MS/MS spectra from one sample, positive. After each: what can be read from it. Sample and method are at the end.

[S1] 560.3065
63.897;6, 271.205;15 C19H27O+, 286.988;7, 313.216;28, 331.226;100 C21H31O3+, 349.238;7 C21H33O4+, 483.152;9
What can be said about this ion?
Ion C27H46NO11+, likely [M+NH4]+ of C27H42O11; structure open. Retention time: 295 s.
Chance of each structure for C27H42O11 [M+NH4]+: Cortolone-3-glucuronide, CC12CC(OC3OC(C(=O)O)C(O)C(O)C3O)CCC1CCC1C2C(=O)CC2(C)C1CCC2(O)C(O)CO (0.44); CC12CCC(OC3OC(C(=O)O)C(O)C(O)C3O)CC1CCC1C2C(=O)CC2(C)C1CCC2(O)C(O)CO (0.18); none of these (0.38)

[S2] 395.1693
70.102;4, 95.049;8 C6H7O+, 113.059;6 C6H9O2+, 138.053;5, 145.101;10 C11H13+, 173.096;11 C12H13O+, 191.106;100 C12H15O2+, 192.109;9, 219.101;24 C13H15O3+ (loss of C7H12O5), 242.762;5, 263.090;7, 313.142;7 C19H21O4+ (loss of CH6O4), 331.152;21, 356.699;5
Best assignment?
Ion C20H27O8+, likely [M+H]+ of C20H26O8; structure open. Retention time: 283 s.

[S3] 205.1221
91.054;6 C7H7+ (loss of C6H10O2), 105.070;5 C8H9+ (loss of C5H8O2), 107.049;37 C7H7O+ (loss of C6H10O), 113.963;8, 117.070;22 C9H9+ (loss of C4H8O2), 119.086;12 C9H11+ (loss of C4H6O2), 131.085;5 C10H11+ (loss of C3H6O2), 159.117;77 C12H15+ (loss of CH2O2), 163.075;100 C10H11O2+ (loss of C3H6), 164.079;7, 177.091;11 C11H13O2+ (loss of C2H4), 205.122;11 precursor
What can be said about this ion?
The ion is C13H17O2+. Likely class: Phenylpropanoic acids. Retention time: 312 s.

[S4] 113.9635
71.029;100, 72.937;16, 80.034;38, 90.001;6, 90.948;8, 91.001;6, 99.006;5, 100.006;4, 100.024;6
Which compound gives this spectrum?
No annotation. Retention time: 362 s.

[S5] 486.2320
56.973;6, 82.940;6, 90.977;11, 137.059;27 C8H9O2+, 141.019;14 C6H5O4+, 177.091;100 C11H13O2+, 189.091;7 C12H13O2+, 247.169;15 C16H23O2+, 257.154;30 C17H21O2+, 275.164;93 C17H23O3+, 367.836;7
What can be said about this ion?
Ion C23H36NO10+, likely [M+NH4]+ of C23H32O10; structure open. Retention time: 329 s.

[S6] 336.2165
60.081;9 C3H10N+, 67.101;4, 85.028;100 C4H5O2+, 91.054;6 C7H7+, 117.069;6 C9H9+, 137.060;4 C8H9O2+ (loss of C11H21NO2), 147.117;23 C11H15+ (loss of C8H15NO4), 174.940;5, 241.016;24, 251.038;6, 263.035;9, 277.142;7, 286.816;5, 291.029;9, 313.037;8, 336.217;54 precursor
Identity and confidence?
The ion is C19H30NO4+. Likely class: Fatty Acyls. Retention time: 317 s.

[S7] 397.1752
62.079;5, 63.057;4, 92.071;7 C3H10NO2+, 117.070;6 C9H9+, 118.065;8 C8H8N+, 164.071;10 C9H10NO2+, 190.087;42 C11H12NO2+, 351.170;100 C21H23N2O3+ (loss of CH2O2), 352.175;7, 397.177;47 precursor
What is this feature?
Benazeprilat, O=C(O)CN1C(=O)C(NC(CCc2ccccc2)C(=O)O)CCc2ccccc21 or a close isomer (C22H24N2O5, [M+H]+). Retention time: 275 s.
Chance of each structure for C22H24N2O5 [M+H]+: Benazeprilat, O=C(O)CN1C(=O)C(NC(CCc2ccccc2)C(=O)O)CCc2ccccc21 (0.98); none of these (0.02)

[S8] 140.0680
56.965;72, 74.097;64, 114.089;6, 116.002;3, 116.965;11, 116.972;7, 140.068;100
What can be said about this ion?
Unassigned. Retention time: 277 s.

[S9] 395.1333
95.049;6 C6H7O+, 141.018;11 C6H5O4+, 145.101;15 C11H13+, 173.096;13 C12H13O+, 191.106;100 C12H15O2+, 192.110;9, 219.102;7 C13H15O3+ (loss of C6H8O6), 331.155;6
Best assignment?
The ion is C19H23O9+. Retention time: 281 s.
Chance of each structure for C19H24O10 [M+H-H2O]+: CC(Cc1ccc(C(C)C(=O)OC2OC(C(=O)O)C(O)C(O)C2O)cc1)C(=O)O (0.30); none of these (0.70)

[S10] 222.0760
121.028;81 C7H5O2+ (loss of C4H7NO2), 149.023;29 C8H5O3+ (loss of C3H7NO), 163.075;4 C10H11O2+ (loss of CHNO2), 176.070;33 C10H10NO2+ (loss of CH2O2), 176.982;3, 199.018;17, 199.996;11, 204.114;4, 222.076;100 precursor
What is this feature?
The ion is C11H12NO4+. Retention time: 273 s.

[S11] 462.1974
209.117;100 C12H17O3+, 210.122;4, 251.127;53 C14H19O4+, 269.139;16 C14H21O5+ (loss of C6H11NO6), 462.193;5 precursor
Which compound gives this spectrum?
Ion C20H32NO11+, likely [M+NH4]+ of C20H28O11; structure open. Retention time: 350 s.

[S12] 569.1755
69.017;6, 104.126;6, 106.065;7 C7H8N+, 120.108;6, 124.087;10 C6H10N3+, 204.043;9, 213.115;8, 237.127;7, 279.090;29, 291.090;100, 334.171;7, 398.128;74 C19H20N5O3S+ (loss of C6H9N3OS), 446.095;11 C19H20N5O4S2+ (loss of C6H9N3)
What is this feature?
Ion C25H29N8O4S2+, likely [M+H]+ of C25H28N8O4S2; structure open. Retention time: 317 s.
Chance of each structure for C25H28N8O4S2 [M+H]+: Cc1cc(C)nc(NS(=O)(=O)c2ccc(NCNc3ccc(S(=O)(=O)Nc4nc(C)cc(C)n4)cc3)cc2)n1 (in silico) (0.19); Cc1cc(NS(=O)(=O)c2ccc(NCNc3ccc(S(=O)(=O)Nc4cc(C)nc(C)n4)cc3)cc2)nc(C)n1 (in silico) (0.03); none of these (0.78)

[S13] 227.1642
69.034;15 C4H5O+ (loss of C9H18O2), 71.049;28 C4H7O+ (loss of C9H16O2), 84.960;37, 85.065;8 C5H9O+ (loss of C8H14O2), 90.977;55, 99.044;32 C5H7O2+ (loss of C8H16O), 99.080;13 C6H11O+ (loss of C7H12O2), 102.971;9, 109.101;100 C8H13+ (loss of C5H10O3), 115.123;55, 121.101;12 C9H13+ (loss of C4H10O3), 123.080;62 C8H11O+ (loss of C5H12O2), 123.946;13, 125.096;59 C8H13O+ (loss of C5H10O2), 127.112;35 C8H15O+ (loss of C5H8O2), 128.951;33, 133.101;12 C10H13+ (loss of C3H10O3), 144.992;8, 146.961;38, 149.133;15 C11H17+ (loss of C2H6O3), 151.112;36 C10H15O+ (loss of C3H8O2), 162.007;14, 163.002;14, 163.940;81, 181.951;61, 186.956;10, 191.142;15 C13H19O+ (loss of 2 H2O), 209.153;53 C13H21O2+ (loss of H2O)
Best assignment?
Ion C13H23O3+, likely [M+H]+ of C13H22O3; structure open. Retention time: 273 s.

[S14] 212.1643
55.055;13 C4H7+ (loss of C8H15NO2), 67.054;16 C5H7+ (loss of C7H15NO2), 69.070;34 C5H9+ (loss of C7H13NO2), 72.081;5 C4H10N+ (loss of C8H12O2), 81.070;26 C6H9+ (loss of C6H13NO2), 83.086;42 C6H11+ (loss of C6H11NO2), 88.076;15 C4H10NO+ (loss of C8H12O), 88.953;18, 93.070;25 C7H9+ (loss of C5H13NO2), 95.085;13 C7H11+ (loss of C5H11NO2), 97.065;12 C6H9O+ (loss of C6H13NO), 106.963;6, 107.085;21 C8H11+ (loss of C4H11NO2), 109.101;14 C8H13+ (loss of C4H9NO2), 111.080;13 C7H11O+ (loss of C5H11NO), 121.101;18 C9H13+ (loss of C3H9NO2), 147.989;6, 149.133;60 C11H17+ (loss of CH5NO2), 151.075;17, 152.079;9, 165.091;15, 166.094;6, 166.159;69 C11H20N+ (loss of CH2O2), 167.143;20 C11H19O+ (loss of CH3NO), 184.170;13 C11H22NO+ (loss of CO), 193.086;14, 194.089;6, 212.164;100 precursor
Identity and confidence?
The ion is C12H22NO2+. Retention time: 322 s.

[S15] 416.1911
85.028;9 C4H5O2+, 141.018;8 C6H5O4+, 159.117;100 C12H15+, 160.120;10, 177.127;5 C12H17O+, 205.122;15 C13H17O2+, 221.107;30, 222.110;27, 363.144;11 C19H23O7+ (loss of 2 H2O + NH3)
Which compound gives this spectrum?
Ion C19H30NO9+, likely [M+NH4]+ of C19H26O9; structure open. Retention time: 270 s.

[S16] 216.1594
69.070;10 C5H9+ (loss of C6H13NO3), 81.070;4 C6H9+ (loss of C5H13NO3), 93.070;4 C7H9+ (loss of C4H13NO3), 97.065;6 C6H9O+ (loss of C5H13NO2), 100.075;4 C5H10NO+ (loss of C6H12O2), 107.086;7 C8H11+ (loss of C3H11NO3), 111.117;4 C8H15+ (loss of C3H7NO3), 135.117;33 C10H15+ (loss of CH7NO3), 151.938;5, 152.143;22 C10H18N+ (loss of CH2O2 + H2O), 153.127;18 C10H17O+ (loss of CH5NO2), 157.026;6, 163.112;4 C11H15O+ (loss of 2 H2O + NH3), 170.154;11 C10H20NO+ (loss of CH2O2), 180.139;7 C11H18NO+ (loss of 2 H2O), 198.149;100 C11H20NO2+ (loss of H2O), 199.152;6
Identity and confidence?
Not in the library, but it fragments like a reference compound (CCCC(C)CC(CN)CC(=O)O) offset by +27.9949 = +CO. 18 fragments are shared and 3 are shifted. That gives C11H21NO3 ([M+H]+). The link is tentative. Retention time: 299 s.

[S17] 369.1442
106.065;100 C7H8N+, 120.081;28 C8H10N+, 130.065;16 C9H8N+, 158.060;16 C10H8NO+, 176.070;21 C10H10NO2+ (loss of C10H11NO3), 200.070;29 C12H10NO2+ (loss of C8H11NO3), 246.076;6 C13H12NO4+ (loss of C7H9NO), 254.118;11 C16H16NO2+ (loss of C4H5NO3), 305.128;15 C19H17N2O2+ (loss of CH2O2 + H2O), 309.122;6, 323.137;10, 351.134;7 C20H19N2O4+ (loss of H2O), 369.144;38 precursor
Best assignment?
Ion C20H21N2O5+, likely [M+H]+ of C20H20N2O5; structure open. Likely class: Carboxylic acids and derivatives. Retention time: 320 s.
Chance of each structure for C20H20N2O5 [M+H]+: O=C(O)CC(N=Cc1ccccc1)C(=O)NC(Cc1ccccc1)C(=O)O (in silico) (0.13); O=C(O)CC1NC(c2ccccc2)N(C(Cc2ccccc2)C(=O)O)C1=O (in silico) (0.05); none of these (0.82)

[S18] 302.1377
84.081;9 C5H10N+, 84.960;13, 201.054;100 C12H9O3+ (loss of C5H11NO), 202.058;9, 237.909;21, 255.919;4, 256.882;5
Which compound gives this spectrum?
The ion is C17H20NO4+. Retention time: 354 s.

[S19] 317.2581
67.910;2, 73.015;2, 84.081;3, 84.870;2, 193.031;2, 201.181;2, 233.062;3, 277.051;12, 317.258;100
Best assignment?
No confident match or formula. Retention time: 312 s.

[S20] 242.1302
57.070;4 C4H9+ from *C(C)(C)C, 168.057;100 C9H11ClN+ (loss of C4H10O), 172.087;7, 186.068;19 C9H13ClNO+ from *NC(C)C(O)c1cccc(Cl)c1, 216.077;6, 242.130;11 precursor
Best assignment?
[M+H]+ of C13H20ClNO: threo-Dihydrobupropion, CC(NC(C)(C)C)C(O)c1cccc(Cl)c1. Likely class: Benzene and substituted derivatives. Retention time: 279 s.
Chance of each structure for C13H20ClNO [M+H]+: threo-Dihydrobupropion, CC(NC(C)(C)C)C(O)c1cccc(Cl)c1 (0.96); none of these (0.04)

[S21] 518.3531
59.050;10 C3H7O+, 67.884;5, 85.072;4, 87.044;9 C4H7O2+, 89.060;100 C4H9O2+, 101.060;7 C5H9O2+, 103.075;11 C5H11O2+, 133.086;68 C6H13O3+, 147.102;6 C7H15O3+, 190.884;6, 245.159;5
What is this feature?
Ion C23H52NO11+, likely [M+NH4]+ of C23H48O11; structure open. Retention time: 285 s.

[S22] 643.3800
76.039;13 C2H6NO2+, 85.028;5 C4H5O2+, 135.117;5 C10H15+, 158.081;9 C7H12NO3+, 189.164;5 C14H21+, 201.163;12 C15H21+, 321.258;15 C24H33+, 339.268;22 C24H35O+, 414.301;100 C26H40NO3+, 415.303;16, 432.311;27 C26H42NO4+
What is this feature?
Ion C32H55N2O11+, likely [M+NH4]+ of C32H51NO11; structure open. Retention time: 355 s.
Chance of each structure for C32H51NO11 [M+NH4]+: Glycochenodeoxycholic acid 3-glucuronide, CC(CCC(=O)NCC(=O)O)C1CCC2C3C(O)CC4CC(OC5OC(C(=O)O)C(O)C(O)C5O)CCC4(C)C3CCC12C (0.30); none of these (0.70)

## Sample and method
Organism or sample type: Homo sapiens
Instrument: Q Exactive
Preparation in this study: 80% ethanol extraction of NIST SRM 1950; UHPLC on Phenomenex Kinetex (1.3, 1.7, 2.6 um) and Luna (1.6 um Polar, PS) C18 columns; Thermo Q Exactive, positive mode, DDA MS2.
Study design: NIST SRM-1950 human plasma reference material was extracted with 80% ethanol and run on five different C18 UHPLC columns with a Q-Exactive. The design compares column chemistry and particle size across a serial dilution series.
Material: serum (NIST SRM 1950)
Dose: dilution factor 1
Extract: 80% ethanol
Method: Luna 1.6 um C18 Polar
Project: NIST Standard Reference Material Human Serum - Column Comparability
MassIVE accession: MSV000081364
